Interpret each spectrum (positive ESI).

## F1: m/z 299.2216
81.070:100% <C6H9+>
109.101:87% <C8H13+>
69.070:79% <C5H9+>
133.101:77% <C10H13+>
135.117:75% <C10H15+>
97.101:75% <C7H13+>
83.086:75% <C6H11+>
95.086:75% <C7H11+>
267.196:65% <C16H27O3+ (CH4O lost)>
299.220:60% <precursor>
217.195:60% <C16H25+ (CH6O4 lost)>
137.096:57% <C9H13O+>
267.232:56%
249.185:48% <C16H25O2+ (CH6O2 lost)>
147.117:47% <C11H15+>
123.117:47% <C9H15+>
281.212:47% <C17H29O3+ (H2O lost)>
121.101:45% <C9H13+>
119.086:44% <C9H11+>
93.070:41% <C7H9+>
235.206:37% <C16H27O+ (CH2O2 + H2O lost)>
169.122:37% <C10H17O2+>
Ion formula C17H31O4+; adduct and structure open. (p = 1.00). Retention time: 22.8 min.

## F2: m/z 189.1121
83.086:100% <C6H11+>
111.080:94% <C7H11O+ (C2H6O3 lost)>
189.112:81% <precursor>
157.086:46% <C8H13O3+ (CH4O lost)>
139.076:39% <C8H11O2+ (CH6O2 lost)>
143.070:19% <C7H11O3+ (C2H6O lost)>
175.096:19% <C8H15O4+ (CH2 lost)>
69.070:18% <C5H9+>
143.107:18% <C8H15O2+ (CH2O2 lost)>
129.091:13% <C7H13O2+ (C2H4O2 lost)>
55.055:8% <C4H7+>
97.065:6% <C6H9O+ (C3H8O3 lost)>
93.070:5% <C7H9+ (C2H8O4 lost)>
125.096:5% <C8H13O+ (CH2O2 + H2O lost)>
79.054:4% <C6H7+>
95.086:4% <C7H11+ (C2H6O4 lost)>
Ion formula C9H17O4+; adduct and structure open. (p = 1.00). Retention time: 22.9 min.

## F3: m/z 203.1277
125.096:100% <C8H13O+ (C2H6O3 lost)>
189.112:79% <C9H17O4+ (CH2 lost)>
203.128:70% <precursor>
83.086:56% <C6H11+>
97.101:52% <C7H13+>
111.081:44% <C7H11O+ (C3H8O3 lost)>
139.075:30% <C8H11O2+ (C2H8O2 lost)>
135.081:25% <C9H11O+ (CH8O3 lost)>
157.086:24% <C8H13O3+ (C2H6O lost)>
153.091:23% <C9H13O2+ (CH6O2 lost)>
157.123:19% <C9H17O2+ (CH2O2 lost)>
107.086:18% <C8H11+ (C2H8O4 lost)>
171.102:12% <C9H15O3+ (CH4O lost)>
143.107:12% <C8H15O2+ (C2H4O2 lost)>
147.117:12%
55.055:9% <C4H7+>
161.096:8%
69.070:8% <C5H9+>
67.054:8% <C5H7+>
133.101:8%
161.133:7%
95.086:7% <C7H11+>
Ion formula C10H19O4+; adduct and structure open. (p = 1.00). Retention time: 23.0 min.

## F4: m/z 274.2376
225.185:100% <C14H25O2+ (CH7NO lost)>
197.190:87% <C13H25O+ (C2H7NO2 lost)>
260.194:77%
216.051:70%
164.152:40%
182.162:39%
207.175:38% <C14H23O+ (CH9NO2 lost)>
189.164:29% <C14H21+ (CH11NO3 lost)>
214.188:23%
163.148:21% <C12H19+>
123.117:19% <C9H15+>
107.086:14% <C8H11+>
81.914:13%
194.989:12%
85.079:12%
82.883:11%
67.008:10%
C15H32NO3+; most likely C15H28O3 as [M+NH4]+. No structure assigned. Likely class: Fatty Acyls. (p = 0.94). Retention time: 23.0 min.

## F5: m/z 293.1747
163.039:100% <C9H7O3+>
149.023:83% <C8H5O3+>
95.086:20% <C7H11+>
81.070:18% <C6H9+>
109.101:15% <C8H13+>
67.054:12% <C5H7+>
123.117:10% <C9H15+>
121.101:6% <C9H13+>
57.070:6% <C4H9+>
293.173:6% <precursor>
149.133:5% <C11H17+>
243.211:5%
173.133:5% <C13H17+>
181.050:5% <C9H9O4+>
107.086:5% <C8H11+>
137.133:5% <C10H17+>
261.221:4%
133.102:4% <C10H13+>
177.164:4% <C13H21+>
261.186:4%
C17H25O4+; most likely C17H24O4 as [M+H]+. No structure assigned. Likely class: Benzene and substituted derivatives. (p = 0.95). Retention time: 23.1 min.
Candidates for C17H24O4 [M+H]+, with the chance of each: 0.30 CCCCCCCCOC(=O)c1ccccc1C(=O)OC; 0.70 something else

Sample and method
Listed for the study as a whole: Synechococcus, environmental samples
MS platform: Q Exactive HF
Preparation in this study: Extracts analysed by reversed-phase LC-MS/MS on a Q Exactive HF in positive mode; triplicate injections.
Method: positive mode LC-MS/MS, Q Exactive HF
Project: DOM Interlab-LCMS 2021 - Lab24
Keywords: InterLab Study, DOM
